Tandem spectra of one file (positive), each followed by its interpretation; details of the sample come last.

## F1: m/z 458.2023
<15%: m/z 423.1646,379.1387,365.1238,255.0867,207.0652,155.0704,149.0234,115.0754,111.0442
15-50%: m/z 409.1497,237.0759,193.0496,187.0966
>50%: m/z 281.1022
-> Assigned ions: 281.1022 C14H17O6+, 193.0496 C10H9O4+. Likely formula C21H28O10 ([M+NH4]+, ion C21H32NO10+). Confidence 0.85. Observed at 489 s.

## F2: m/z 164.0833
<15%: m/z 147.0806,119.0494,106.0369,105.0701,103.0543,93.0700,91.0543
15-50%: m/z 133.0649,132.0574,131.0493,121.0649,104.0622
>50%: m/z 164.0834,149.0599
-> The ion is best explained as C10H12O2+. Observed at 489 s.

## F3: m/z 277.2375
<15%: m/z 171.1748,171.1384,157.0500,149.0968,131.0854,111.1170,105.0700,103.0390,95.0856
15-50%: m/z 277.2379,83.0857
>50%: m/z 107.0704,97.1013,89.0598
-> Fragment formulas: 111.1170 C8H15+, 107.0704 C4H11O3+, 97.1013 C7H13+, 83.0857 C6H11+. Likely formula C15H32O4 ([M+H]+, ion C15H33O4+). Confidence 0.99. Observed at 489 s.
Candidates for C15H32O4 [M+H]+, with the chance of each: OCCCCCCCCCCCOCCOCCO (in silico): 0.07 | 1-[2-(2-hydroxyethoxy)ethoxy]undecan-2-ol, CCCCCCCCCC(O)COCCOCCO: 0.06 | other: 0.87

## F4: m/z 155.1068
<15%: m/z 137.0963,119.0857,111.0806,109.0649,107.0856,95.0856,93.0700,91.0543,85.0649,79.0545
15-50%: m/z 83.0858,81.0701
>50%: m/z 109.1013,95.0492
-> Composition C9H15O2+; not identified further. Confidence 1.00. Observed at 490 s.

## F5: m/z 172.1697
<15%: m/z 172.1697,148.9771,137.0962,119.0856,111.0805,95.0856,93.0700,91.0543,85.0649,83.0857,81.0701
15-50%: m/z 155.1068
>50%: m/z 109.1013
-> Composition C10H22NO+; not identified further. Confidence 0.98. Observed at 493 s.

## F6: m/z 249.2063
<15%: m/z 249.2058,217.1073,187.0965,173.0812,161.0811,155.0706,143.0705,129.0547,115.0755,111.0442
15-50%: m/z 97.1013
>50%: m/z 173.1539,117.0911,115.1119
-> Likely formula C13H28O4 ([M+H]+, ion C13H29O4+). Likely class: Organooxygen compounds. Confidence 0.96. Observed at 493 s.

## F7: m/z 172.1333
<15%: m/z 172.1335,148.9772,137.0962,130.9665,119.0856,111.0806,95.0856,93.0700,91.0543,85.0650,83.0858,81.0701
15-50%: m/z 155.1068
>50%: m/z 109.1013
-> Composition C9H18NO2+; not identified further. Confidence 1.00. Observed at 495 s.

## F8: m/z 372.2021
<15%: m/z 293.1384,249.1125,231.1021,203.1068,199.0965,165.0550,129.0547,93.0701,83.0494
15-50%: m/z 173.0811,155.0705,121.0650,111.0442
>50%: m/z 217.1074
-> Likely formula C18H26O7 ([M+NH4]+, ion C18H30NO7+). Confidence 1.00. Observed at 496 s.
Candidates for C18H26O7 [M+NH4]+, with the chance of each: O=C(CCCCC(=O)OCCOc1ccccc1)OCCOCCO (in silico): 0.17 | other: 0.83

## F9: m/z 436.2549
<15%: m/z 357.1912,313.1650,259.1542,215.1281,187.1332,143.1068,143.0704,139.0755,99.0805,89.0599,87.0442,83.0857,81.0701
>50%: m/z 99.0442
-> Likely formula C20H34O9 ([M+NH4]+, ion C20H38NO9+). Confidence 0.97. Observed at 497 s.

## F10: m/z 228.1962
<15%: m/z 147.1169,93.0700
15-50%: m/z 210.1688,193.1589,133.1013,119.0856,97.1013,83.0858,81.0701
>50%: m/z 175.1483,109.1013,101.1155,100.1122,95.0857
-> Main product ions: 175.1483 C13H19+, 109.1013 C8H13+, 100.1122 C6H14N+, 95.0857 C7H11+. Composition C13H26NO2+; not identified further. Confidence 1.00. Observed at 498 s.

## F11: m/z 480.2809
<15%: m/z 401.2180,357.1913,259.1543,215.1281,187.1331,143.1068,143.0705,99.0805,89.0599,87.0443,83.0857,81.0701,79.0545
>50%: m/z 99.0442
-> Main product ions: 259.1543 C13H23O5+, 99.0442 C5H7O2+. Likely formula C22H38O10 ([M+NH4]+, ion C22H42NO10+). Confidence 0.99. Observed at 498 s.

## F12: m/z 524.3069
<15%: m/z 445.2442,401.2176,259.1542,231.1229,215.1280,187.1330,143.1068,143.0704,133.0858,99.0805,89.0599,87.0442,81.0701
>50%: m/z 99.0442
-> Likely formula C24H42O11 ([M+NH4]+, ion C24H46NO11+). Confidence 0.94. Observed at 499 s.

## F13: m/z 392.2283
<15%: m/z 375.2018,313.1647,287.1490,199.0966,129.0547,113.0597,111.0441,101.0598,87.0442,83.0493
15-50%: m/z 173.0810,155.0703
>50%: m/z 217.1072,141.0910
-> Likely formula C18H30O8 ([M+NH4]+, ion C18H34NO8+). Confidence 0.88. Observed at 501 s.

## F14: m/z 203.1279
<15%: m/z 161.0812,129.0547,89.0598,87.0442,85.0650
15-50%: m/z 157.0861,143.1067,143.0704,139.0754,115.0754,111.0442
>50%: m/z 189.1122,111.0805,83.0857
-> Composition C10H19O4+; not identified further. Likely class: Fatty Acyls. Confidence 1.00. Observed at 503 s.

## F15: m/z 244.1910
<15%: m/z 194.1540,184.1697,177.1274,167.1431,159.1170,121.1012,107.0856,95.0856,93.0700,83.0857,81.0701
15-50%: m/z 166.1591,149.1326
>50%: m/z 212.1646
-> Peaks explained: 212.1646 C12H22NO2+, 166.1591 C11H20N+, 149.1326 C11H17+. Composition C13H26NO3+; not identified further. Confidence 1.00. Observed at 505 s.

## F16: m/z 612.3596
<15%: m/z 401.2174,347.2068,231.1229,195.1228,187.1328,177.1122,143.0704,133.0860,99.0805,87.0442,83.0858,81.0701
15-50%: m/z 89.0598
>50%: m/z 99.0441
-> Likely formula C28H50O13 ([M+NH4]+, ion C28H54NO13+). Likely class: Carboxylic acids and derivatives. Confidence 0.97. Observed at 505 s.

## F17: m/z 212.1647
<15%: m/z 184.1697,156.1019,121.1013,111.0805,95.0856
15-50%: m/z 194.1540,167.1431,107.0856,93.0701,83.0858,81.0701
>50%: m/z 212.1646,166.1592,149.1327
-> Composition C12H22NO2+; not identified further. Confidence 1.00. Co-elutes with F15, which gives this ion as a fragment: possibly formed in the source. Observed at 505 s.

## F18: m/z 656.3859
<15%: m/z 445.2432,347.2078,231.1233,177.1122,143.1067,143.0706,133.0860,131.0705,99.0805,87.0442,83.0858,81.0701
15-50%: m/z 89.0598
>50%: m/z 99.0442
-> Likely formula C30H54O14 ([M+NH4]+, ion C30H58NO14+). Confidence 0.99. Observed at 506 s.

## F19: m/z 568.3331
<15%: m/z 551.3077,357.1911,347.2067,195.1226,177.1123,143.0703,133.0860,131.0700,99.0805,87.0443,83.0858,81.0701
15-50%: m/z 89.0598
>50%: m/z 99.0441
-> Likely formula C26H46O12 ([M+NH4]+, ion C26H50NO12+). Confidence 0.98. Observed at 506 s.

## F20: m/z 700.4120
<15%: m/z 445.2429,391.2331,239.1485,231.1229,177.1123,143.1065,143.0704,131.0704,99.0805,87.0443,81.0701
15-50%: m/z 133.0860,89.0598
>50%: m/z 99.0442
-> Likely formula C32H58O15 ([M+NH4]+, ion C32H62NO15+). Likely class: Carboxylic acids and derivatives. Confidence 0.99. Observed at 508 s.

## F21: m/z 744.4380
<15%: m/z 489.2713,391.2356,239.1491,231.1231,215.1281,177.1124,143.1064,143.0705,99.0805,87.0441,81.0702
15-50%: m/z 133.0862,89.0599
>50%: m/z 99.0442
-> Peaks explained: 143.0705 C7H11O3+, 133.0862 C6H13O3+, 99.0805 C6H11O+, 99.0442 C5H7O2+, 89.0599 C4H9O2+, 87.0441 C4H7O2+. Likely formula C34H62O16 ([M+NH4]+, ion C34H66NO16+). Confidence 0.99. Observed at 508 s.

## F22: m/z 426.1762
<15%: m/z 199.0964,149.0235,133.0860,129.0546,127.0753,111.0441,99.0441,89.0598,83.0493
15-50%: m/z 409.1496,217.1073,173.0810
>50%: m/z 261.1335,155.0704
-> Likely formula C20H24O9 ([M+NH4]+, ion C20H28NO9+). Confidence 0.99. Observed at 509 s.
Candidates for C20H24O9 [M+NH4]+, with the chance of each: O=C1CCCCC(=O)OCCOC(=O)c2ccccc2C(=O)OCCOCCO1: 0.42 | O=C1CCCCC(=O)OCCOC(=O)c2cccc(c2)C(=O)OCCOCCO1: 0.12 | other: 0.46

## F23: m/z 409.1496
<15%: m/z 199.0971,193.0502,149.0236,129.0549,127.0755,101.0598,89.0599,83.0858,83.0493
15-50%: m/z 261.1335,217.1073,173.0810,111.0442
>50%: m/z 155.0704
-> Composition C20H25O9+; not identified further. Confidence 0.98. Observed at 510 s.

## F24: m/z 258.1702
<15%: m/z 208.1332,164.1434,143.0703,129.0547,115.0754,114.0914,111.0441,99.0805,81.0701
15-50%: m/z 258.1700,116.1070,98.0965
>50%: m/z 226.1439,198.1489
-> Fragment formulas: 226.1439 C12H20NO3+, 198.1489 C11H20NO2+, 116.1070 C6H14NO+, 99.0805 C6H11O+, 98.0965 C6H12N+, 81.0701 C6H9+. Composition C13H24NO4+; not identified further. Likely class: Fatty Acyls. Confidence 1.00. Observed at 510 s.

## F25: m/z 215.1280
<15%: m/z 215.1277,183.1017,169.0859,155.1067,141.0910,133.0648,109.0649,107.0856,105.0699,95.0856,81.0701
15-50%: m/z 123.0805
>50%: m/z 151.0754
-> Likely formula C11H18O4 ([M+H]+, ion C11H19O4+). Confidence 0.94. Observed at 513 s.
Candidates for C11H18O4 [M+H]+, with the chance of each: COC(=O)CCC=CCCCC(=O)OC (in silico): 0.11 | dimethyl 2-(4-methylpent-4-enyl)propanedioate, C=C(C)CCCC(C(=O)OC)C(=O)OC: 0.09 | dimethyl (Z)-3-methyloct-2-enedioate, COC(=O)C=C(C)CCCCC(=O)OC: 0.04 | other: 0.76

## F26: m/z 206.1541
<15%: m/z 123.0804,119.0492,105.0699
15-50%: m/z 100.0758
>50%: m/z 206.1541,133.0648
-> Fragments: 133.0648 C9H9O+, 119.0492 C8H7O+, 105.0699 C8H9+, 100.0758 C5H10NO+. Likely formula C13H19NO ([M+H]+, ion C13H20NO+). Confidence 0.99. Observed at 515 s.

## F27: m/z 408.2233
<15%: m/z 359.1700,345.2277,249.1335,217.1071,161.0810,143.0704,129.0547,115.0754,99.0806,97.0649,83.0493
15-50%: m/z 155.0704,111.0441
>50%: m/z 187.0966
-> Likely formula C18H30O9 ([M+NH4]+, ion C18H34NO9+). Confidence 0.99. Observed at 522 s.
Candidates for C18H30O9 [M+NH4]+, with the chance of each: COC(=O)CCCCC(=O)OCCOCCOC(=O)CCCCC(=O)OC (in silico): 0.16 | CCCC(C(=O)OC)C(=O)OCCOCCOC(=O)C(CCC)C(=O)OC: 0.05 | COC(=O)C(C(=O)OCCOCCOC(=O)C(C(=O)OC)C(C)C)C(C)C: 0.05 | other: 0.74

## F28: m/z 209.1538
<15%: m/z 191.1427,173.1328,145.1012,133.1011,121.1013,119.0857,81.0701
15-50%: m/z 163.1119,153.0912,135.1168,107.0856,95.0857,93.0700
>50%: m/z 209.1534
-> Composition C13H21O2+; not identified further. Confidence 1.00. Observed at 524 s.

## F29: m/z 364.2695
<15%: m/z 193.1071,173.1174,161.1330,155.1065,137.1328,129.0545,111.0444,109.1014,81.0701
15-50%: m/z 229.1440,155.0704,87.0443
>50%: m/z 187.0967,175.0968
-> Likely formula C18H34O6 ([M+NH4]+, ion C18H38NO6+). Confidence 0.78. Observed at 527 s.

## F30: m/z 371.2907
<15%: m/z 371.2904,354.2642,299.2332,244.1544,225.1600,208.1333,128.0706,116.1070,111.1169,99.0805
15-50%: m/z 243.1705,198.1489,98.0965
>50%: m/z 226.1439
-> Composition C20H39N2O4+; not identified further. Confidence 0.96. Observed at 527 s.

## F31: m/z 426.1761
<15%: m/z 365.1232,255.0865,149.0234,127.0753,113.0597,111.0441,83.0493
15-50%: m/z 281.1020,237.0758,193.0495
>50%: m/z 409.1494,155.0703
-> Likely formula C20H24O9 ([M+NH4]+, ion C20H28NO9+). Likely class: Carboxylic acids and derivatives. Confidence 0.94. Observed at 529 s.
Candidates for C20H24O9 [M+NH4]+, with the chance of each: O=C1CCCCC(=O)OCCOC(=O)c2cccc(c2)C(=O)OCCOCCO1: 0.10 | O=C1CCCCC(=O)OCCOC(=O)c2ccccc2C(=O)OCCOCCO1: 0.05 | other: 0.85

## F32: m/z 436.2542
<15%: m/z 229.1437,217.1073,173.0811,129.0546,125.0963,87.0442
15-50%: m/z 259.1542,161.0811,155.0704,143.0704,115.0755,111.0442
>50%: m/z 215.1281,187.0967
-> Likely formula C20H34O9 ([M+NH4]+, ion C20H38NO9+). Confidence 0.96. Observed at 531 s.

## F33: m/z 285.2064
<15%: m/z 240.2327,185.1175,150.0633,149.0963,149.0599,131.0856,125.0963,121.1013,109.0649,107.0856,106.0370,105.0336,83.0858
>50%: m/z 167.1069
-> Composition C16H29O4+; not identified further. Confidence 0.99. Observed at 533 s.

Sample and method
Source given for the study: environmental samples
Mass spectrometer: Q Exactive
Setting: coral reef
Material: reef water dissolved organic matter
Data set: Moorea2021 Diel PearlJam Recharge
Tags: Coral reefs, DOM
